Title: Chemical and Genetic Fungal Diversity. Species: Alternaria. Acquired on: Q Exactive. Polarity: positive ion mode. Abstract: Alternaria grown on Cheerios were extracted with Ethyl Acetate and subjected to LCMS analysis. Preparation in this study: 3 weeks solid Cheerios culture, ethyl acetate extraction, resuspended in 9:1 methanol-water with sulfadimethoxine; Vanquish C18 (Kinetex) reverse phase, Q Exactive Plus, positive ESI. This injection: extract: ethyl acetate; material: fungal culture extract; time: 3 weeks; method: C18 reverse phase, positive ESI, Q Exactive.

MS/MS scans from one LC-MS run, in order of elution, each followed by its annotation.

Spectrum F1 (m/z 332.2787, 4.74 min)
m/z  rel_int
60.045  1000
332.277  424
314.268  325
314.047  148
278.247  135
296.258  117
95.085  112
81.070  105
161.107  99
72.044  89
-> C18H38NO4+; most likely C18H37NO4 as [M+H]+. No structure assigned.
Structure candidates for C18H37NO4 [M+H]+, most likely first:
  OCC(O)CCCCCCCCCCC1CCC(O)C(CO)N1: 0.14
  none of these: 0.86
Peak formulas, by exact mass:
  332.277 C18H38NO4+ precursor
  314.268 C18H36NO3+ (H2O lost)
  296.258 C18H34NO2+ (2 H2O lost)
  278.247 C18H32NO+ (3 H2O lost)
  95.085 C7H11+
  81.070 C6H9+
  72.044 C3H6NO+
  60.045 C2H6NO+

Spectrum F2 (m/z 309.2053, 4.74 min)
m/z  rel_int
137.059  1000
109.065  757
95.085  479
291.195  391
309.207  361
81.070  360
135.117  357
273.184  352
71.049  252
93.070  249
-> The ion is C18H29O4+.
Peak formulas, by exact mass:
  309.207 C18H29O4+ precursor
  291.195 C18H27O3+ (H2O lost)
  273.184 C18H25O2+ (2 H2O lost)
  137.059 C8H9O2+
  135.117 C10H15+
  109.065 C7H9O+
  95.085 C7H11+
  93.070 C7H9+
  81.070 C6H9+
  71.049 C4H7O+

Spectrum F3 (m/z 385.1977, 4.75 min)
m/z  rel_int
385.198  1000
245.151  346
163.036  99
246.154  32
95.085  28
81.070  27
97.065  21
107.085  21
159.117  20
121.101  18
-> C21H30NaO5+; most likely C21H30O5 as [M+Na]+. No structure assigned.
Peak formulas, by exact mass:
  385.198 C21H30NaO5+ precursor
  245.151 C14H22NaO2+
  163.036 C7H8NaO3+
  159.117 C12H15+
  107.085 C8H11+
  97.065 C6H9O+
  95.085 C7H11+
  81.070 C6H9+

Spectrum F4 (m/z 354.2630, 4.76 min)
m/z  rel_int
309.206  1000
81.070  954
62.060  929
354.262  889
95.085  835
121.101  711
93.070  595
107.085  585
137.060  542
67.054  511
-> The ion is C20H36NO4+.
Peak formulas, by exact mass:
  354.262 C20H36NO4+ precursor
  309.206 C18H29O4+ (C2H7N lost)
  137.060 C8H9O2+
  107.085 C8H11+
  95.085 C7H11+
  93.070 C7H9+
  81.070 C6H9+
  67.054 C5H7+
  62.060 C2H8NO+

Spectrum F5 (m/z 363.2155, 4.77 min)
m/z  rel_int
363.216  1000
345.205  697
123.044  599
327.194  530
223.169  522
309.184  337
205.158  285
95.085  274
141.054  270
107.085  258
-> The ion is C21H31O5+. Class: Prenol lipids.
Peak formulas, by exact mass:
  363.216 C21H31O5+ precursor
  345.205 C21H29O4+ (H2O lost)
  327.194 C21H27O3+ (2 H2O lost)
  309.184 C21H25O2+ (3 H2O lost)
  223.169 C14H23O2+
  205.158 C14H21O+
  141.054 C7H9O3+
  123.044 C7H7O2+
  107.085 C8H11+
  95.085 C7H11+

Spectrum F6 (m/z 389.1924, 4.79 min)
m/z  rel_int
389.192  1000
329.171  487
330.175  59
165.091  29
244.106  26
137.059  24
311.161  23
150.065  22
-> C20H30NaO6+; most likely C20H30O6 as [M+Na]+. No structure assigned.
Structure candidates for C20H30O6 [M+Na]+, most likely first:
  CC=CC(CC1C(=O)C=CC1(O)CCCCCCCC(=O)O)OC(C)=O: 0.18
  CCC1=C(COC(C)=O)C(=O)C(C)(C=C(C)C(OC(C)=O)C(C)CC)O1: 0.10
  none of these: 0.72
Peak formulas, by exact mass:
  389.192 C20H30NaO6+ precursor
  329.171 C18H26NaO4+ (C2H4O2 lost)
  311.161 C18H24NaO3+ (C2H6O3 lost)
  165.091 C10H13O2+
  137.059 C8H9O2+

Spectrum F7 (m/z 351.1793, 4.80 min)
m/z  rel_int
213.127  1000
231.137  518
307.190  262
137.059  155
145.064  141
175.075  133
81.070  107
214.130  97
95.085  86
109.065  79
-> C19H27O6+; most likely C19H26O6 as [M+H]+. No structure assigned.
Peak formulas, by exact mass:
  307.190 C18H27O4+ (CO2 lost)
  231.137 C15H19O2+
  213.127 C15H17O+
  175.075 C11H11O2+
  145.064 C10H9O+
  137.059 C8H9O2+
  109.065 C7H9O+
  95.085 C7H11+
  81.070 C6H9+

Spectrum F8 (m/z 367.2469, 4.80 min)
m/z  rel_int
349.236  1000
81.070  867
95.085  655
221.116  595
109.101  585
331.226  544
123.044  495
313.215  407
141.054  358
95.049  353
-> The ion is C21H35O5+. Class: Prenol lipids.
Peak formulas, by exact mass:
  349.236 C21H33O4+ (H2O lost)
  331.226 C21H31O3+ (2 H2O lost)
  313.215 C21H29O2+ (3 H2O lost)
  221.116 C13H17O3+
  141.054 C7H9O3+
  123.044 C7H7O2+
  109.101 C8H13+
  95.085 C7H11+
  95.049 C6H7O+
  81.070 C6H9+

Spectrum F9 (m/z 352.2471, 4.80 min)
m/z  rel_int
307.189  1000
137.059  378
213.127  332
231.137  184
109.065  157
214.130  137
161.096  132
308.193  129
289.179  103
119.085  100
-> C20H34NO4+; most likely C20H30O4 as [M+NH4]+. No structure assigned.
Peak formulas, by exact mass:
  307.189 C18H27O4+ (C2H7N lost)
  289.179 C18H25O3+ (C2H9NO lost)
  161.096 C11H13O+
  137.059 C8H9O2+
  119.085 C9H11+
  109.065 C7H9O+

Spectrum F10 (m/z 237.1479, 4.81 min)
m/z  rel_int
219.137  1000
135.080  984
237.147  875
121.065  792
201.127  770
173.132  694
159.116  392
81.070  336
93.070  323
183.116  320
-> The ion is C14H21O3+.
Peak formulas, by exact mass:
  237.147 C14H21O3+ precursor
  219.137 C14H19O2+ (H2O lost)
  201.127 C14H17O+ (2 H2O lost)
  183.116 C14H15+ (3 H2O lost)
  173.132 C13H17+ (CH2O2 + H2O lost)
  159.116 C12H15+ (C2H6O3 lost)
  135.080 C9H11O+
  121.065 C8H9O+
  93.070 C7H9+
  81.070 C6H9+

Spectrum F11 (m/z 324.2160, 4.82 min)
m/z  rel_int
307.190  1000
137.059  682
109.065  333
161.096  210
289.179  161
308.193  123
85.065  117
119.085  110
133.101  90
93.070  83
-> C18H30NO4+; most likely C18H26O4 as [M+NH4]+. No structure assigned.
Peak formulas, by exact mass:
  307.190 C18H27O4+ (NH3 lost)
  289.179 C18H25O3+ (H2O + NH3 lost)
  161.096 C11H13O+
  137.059 C8H9O2+
  119.085 C9H11+
  109.065 C7H9O+
  93.070 C7H9+
  85.065 C5H9O+

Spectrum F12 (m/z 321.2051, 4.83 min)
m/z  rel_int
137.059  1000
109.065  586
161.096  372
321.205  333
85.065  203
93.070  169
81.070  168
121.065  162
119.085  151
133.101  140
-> The ion is C19H29O4+.
Peak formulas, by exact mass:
  321.205 C19H29O4+ precursor
  161.096 C11H13O+
  137.059 C8H9O2+
  121.065 C8H9O+
  119.085 C9H11+
  109.065 C7H9O+
  93.070 C7H9+
  85.065 C5H9O+
  81.070 C6H9+

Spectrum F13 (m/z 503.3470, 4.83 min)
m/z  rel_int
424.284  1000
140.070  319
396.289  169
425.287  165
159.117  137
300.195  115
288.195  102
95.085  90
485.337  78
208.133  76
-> The ion is C29H47N2O5+.
Peak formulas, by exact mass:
  485.337 C29H45N2O4+ (H2O lost)
  424.284 C27H38NO3+ (C2H9NO2 lost)
  396.289 C26H38NO2+
  300.195 C19H26NO2+
  288.195 C18H26NO2+
  208.133 C12H18NO2+
  159.117 C12H15+
  140.070 C7H10NO2+
  95.085 C7H11+

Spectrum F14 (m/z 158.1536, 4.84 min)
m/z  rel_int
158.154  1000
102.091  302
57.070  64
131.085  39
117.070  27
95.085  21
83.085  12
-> C9H20NO+; most likely C9H19NO as [M+H]+. No structure assigned.
Peak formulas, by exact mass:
  158.154 C9H20NO+ precursor
  102.091 C5H12NO+ (C4H8 lost)
  95.085 C7H11+ (C2H9NO lost)
  83.085 C6H11+ (C3H9NO lost)
  57.070 C4H9+

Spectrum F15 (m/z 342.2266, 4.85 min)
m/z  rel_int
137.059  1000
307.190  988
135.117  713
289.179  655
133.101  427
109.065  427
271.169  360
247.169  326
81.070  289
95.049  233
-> The ion is C18H32NO5+.
Peak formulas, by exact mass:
  307.190 C18H27O4+ (H2O + NH3 lost)
  289.179 C18H25O3+ (2 H2O + NH3 lost)
  271.169 C18H23O2+ (H9NO3 lost)
  247.169 C16H23O2+ (C2H9NO3 lost)
  137.059 C8H9O2+
  135.117 C10H15+
  109.065 C7H9O+
  95.049 C6H7O+
  81.070 C6H9+

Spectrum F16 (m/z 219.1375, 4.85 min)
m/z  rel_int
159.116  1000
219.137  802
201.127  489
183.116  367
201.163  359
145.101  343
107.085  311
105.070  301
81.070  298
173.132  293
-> The ion is C14H19O2+. May be an in-source fragment of F10.
Peak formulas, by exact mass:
  219.137 C14H19O2+ precursor
  201.127 C14H17O+ (H2O lost)
  183.116 C14H15+ (2 H2O lost)
  173.132 C13H17+ (CH2O2 lost)
  159.116 C12H15+ (C2H4O2 lost)
  145.101 C11H13+ (C3H6O2 lost)
  107.085 C8H11+
  105.070 C8H9+
  81.070 C6H9+

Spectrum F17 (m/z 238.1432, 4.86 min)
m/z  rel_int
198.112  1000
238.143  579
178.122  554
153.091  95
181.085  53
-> The ion is C13H20NO3+.
Peak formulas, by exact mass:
  238.143 C13H20NO3+ precursor
  198.112 C10H16NO3+ (C3H4 lost)
  181.085 C10H13O3+ (C3H7N lost)
  178.122 C11H16NO+ (C2H4O2 lost)
  153.091 C9H13O2+ (C4H7NO lost)

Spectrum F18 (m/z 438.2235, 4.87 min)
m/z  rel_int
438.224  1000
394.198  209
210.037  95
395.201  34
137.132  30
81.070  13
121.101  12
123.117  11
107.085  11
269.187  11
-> C24H33NNaO5+; most likely C24H33NO5 as [M+Na]+. No structure assigned.
Peak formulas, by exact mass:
  438.224 C24H33NNaO5+ precursor
  394.198 C22H29NNaO4+ (C2H4O lost)
  269.187 C17H26NaO+
  210.037 C7H9NNaO5+
  137.132 C10H17+
  123.117 C9H15+
  107.085 C8H11+
  81.070 C6H9+

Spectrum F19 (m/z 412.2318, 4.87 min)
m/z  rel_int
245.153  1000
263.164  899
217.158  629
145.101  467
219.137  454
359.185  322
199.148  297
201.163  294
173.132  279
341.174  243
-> C21H34NO7+; most likely C21H30O7 as [M+NH4]+. No structure assigned.
Peak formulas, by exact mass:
  359.185 C21H27O5+ (2 H2O + NH3 lost)
  341.174 C21H25O4+ (H9NO3 lost)
  263.164 C16H23O3+
  245.153 C16H21O2+
  219.137 C14H19O2+
  217.158 C15H21O+
  201.163 C15H21+
  199.148 C15H19+
  173.132 C13H17+
  145.101 C11H13+

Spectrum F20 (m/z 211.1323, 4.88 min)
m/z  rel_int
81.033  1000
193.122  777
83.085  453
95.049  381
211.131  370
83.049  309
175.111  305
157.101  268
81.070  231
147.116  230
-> The ion is C12H19O3+.
Peak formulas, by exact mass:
  211.131 C12H19O3+ precursor
  193.122 C12H17O2+ (H2O lost)
  175.111 C12H15O+ (2 H2O lost)
  157.101 C12H13+ (3 H2O lost)
  147.116 C11H15+ (CH2O2 + H2O lost)
  95.049 C6H7O+
  83.085 C6H11+
  83.049 C5H7O+
  81.070 C6H9+
  81.033 C5H5O+

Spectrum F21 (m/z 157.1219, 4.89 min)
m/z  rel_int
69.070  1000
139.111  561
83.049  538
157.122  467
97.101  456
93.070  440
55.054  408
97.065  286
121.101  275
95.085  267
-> The ion is C9H17O2+.
Peak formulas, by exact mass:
  157.122 C9H17O2+ precursor
  139.111 C9H15O+ (H2O lost)
  97.101 C7H13+ (C2H4O2 lost)
  97.065 C6H9O+ (C3H8O lost)
  95.085 C7H11+ (C2H6O2 lost)
  93.070 C7H9+ (C2H8O2 lost)
  83.049 C5H7O+ (C4H10O lost)
  69.070 C5H9+ (C4H8O2 lost)
  55.054 C4H7+

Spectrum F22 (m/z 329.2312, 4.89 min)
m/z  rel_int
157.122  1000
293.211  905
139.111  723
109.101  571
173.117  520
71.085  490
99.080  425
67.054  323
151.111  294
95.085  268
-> C18H33O5+; most likely C18H32O5 as [M+H]+. No structure assigned.
Peak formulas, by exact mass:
  293.211 C18H29O3+ (2 H2O lost)
  173.117 C9H17O3+
  157.122 C9H17O2+
  151.111 C10H15O+
  139.111 C9H15O+
  109.101 C8H13+
  99.080 C6H11O+
  95.085 C7H11+
  71.085 C5H11+
  67.054 C5H7+

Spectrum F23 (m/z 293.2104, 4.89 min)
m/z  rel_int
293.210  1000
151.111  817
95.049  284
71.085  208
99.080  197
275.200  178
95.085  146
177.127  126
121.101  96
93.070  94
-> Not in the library, but it fragments like FA 18:3;O offset by -2.0157 = -H2. 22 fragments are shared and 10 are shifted. Formula C18H28O3, [M+H]+. Treat the relationship as a lead only. May be an in-source fragment of F22.
Peak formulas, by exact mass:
  293.210 C18H29O3+ precursor
  275.200 C18H27O2+ (H2O lost)
  177.127 C12H17O+
  151.111 C10H15O+
  99.080 C6H11O+
  95.085 C7H11+
  95.049 C6H7O+
  93.070 C7H9+
  71.085 C5H11+

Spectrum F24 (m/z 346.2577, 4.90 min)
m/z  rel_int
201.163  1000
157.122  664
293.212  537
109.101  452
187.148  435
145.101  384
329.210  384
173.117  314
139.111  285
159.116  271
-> C18H36NO5+; most likely C18H32O5 as [M+NH4]+. No structure assigned.
Peak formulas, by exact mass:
  201.163 C15H21+
  187.148 C14H19+
  173.117 C9H17O3+
  159.116 C12H15+
  157.122 C9H17O2+
  145.101 C11H13+
  139.111 C9H15O+
  109.101 C8H13+

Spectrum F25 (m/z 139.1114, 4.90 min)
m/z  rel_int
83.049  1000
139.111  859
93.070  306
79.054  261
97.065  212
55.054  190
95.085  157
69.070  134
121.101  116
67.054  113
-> The ion is C9H15O+.
Peak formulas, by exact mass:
  139.111 C9H15O+ precursor
  97.065 C6H9O+ (C3H6 lost)
  95.085 C7H11+ (C2H4O lost)
  93.070 C7H9+ (C2H6O lost)
  83.049 C5H7O+ (C4H8 lost)
  79.054 C6H7+ (C3H8O lost)
  69.070 C5H9+ (C4H6O lost)
  67.054 C5H7+ (C4H8O lost)
  55.054 C4H7+ (C5H8O lost)

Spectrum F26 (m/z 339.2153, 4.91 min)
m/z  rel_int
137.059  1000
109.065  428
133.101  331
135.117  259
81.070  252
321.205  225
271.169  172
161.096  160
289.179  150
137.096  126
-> The ion is C19H31O5+.
Peak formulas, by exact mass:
  321.205 C19H29O4+ (H2O lost)
  289.179 C18H25O3+ (CH6O2 lost)
  271.169 C18H23O2+ (CH8O3 lost)
  161.096 C11H13O+
  137.096 C9H13O+
  137.059 C8H9O2+
  135.117 C10H15+
  109.065 C7H9O+
  81.070 C6H9+

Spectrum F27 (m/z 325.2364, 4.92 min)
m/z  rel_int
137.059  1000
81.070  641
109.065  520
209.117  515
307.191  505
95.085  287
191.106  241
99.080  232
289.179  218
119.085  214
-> The ion is C19H33O4+.
Peak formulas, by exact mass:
  209.117 C12H17O3+
  137.059 C8H9O2+
  119.085 C9H11+
  109.065 C7H9O+
  99.080 C6H11O+
  95.085 C7H11+
  81.070 C6H9+

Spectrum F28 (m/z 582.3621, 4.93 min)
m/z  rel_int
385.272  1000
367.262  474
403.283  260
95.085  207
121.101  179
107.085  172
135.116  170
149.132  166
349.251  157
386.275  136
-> C31H52NO9+; most likely C31H48O9 as [M+NH4]+. No structure assigned.
Peak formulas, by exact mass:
  403.283 C25H39O4+
  385.272 C25H37O3+
  149.132 C11H17+
  135.116 C10H15+
  107.085 C8H11+
  95.085 C7H11+

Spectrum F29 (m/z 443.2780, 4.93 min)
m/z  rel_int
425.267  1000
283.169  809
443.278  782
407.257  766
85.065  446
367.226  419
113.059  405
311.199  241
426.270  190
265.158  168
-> The ion is C27H39O5+.
Peak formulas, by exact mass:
  443.278 C27H39O5+ precursor
  425.267 C27H37O4+ (H2O lost)
  407.257 C27H35O3+ (2 H2O lost)
  367.226 C24H31O3+ (C3H8O2 lost)
  311.199 C21H27O2+
  283.169 C19H23O2+
  265.158 C19H21O+
  113.059 C6H9O2+
  85.065 C5H9O+

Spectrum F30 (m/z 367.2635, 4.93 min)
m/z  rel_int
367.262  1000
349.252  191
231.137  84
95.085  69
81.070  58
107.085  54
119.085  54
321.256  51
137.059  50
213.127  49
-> The ion is C25H35O2+. Class: Prenol lipids.
Peak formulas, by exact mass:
  367.262 C25H35O2+ precursor
  349.252 C25H33O+ (H2O lost)
  321.256 C24H33+ (CH2O2 lost)
  231.137 C15H19O2+
  213.127 C15H17O+
  137.059 C8H9O2+
  119.085 C9H11+
  107.085 C8H11+
  95.085 C7H11+
  81.070 C6H9+
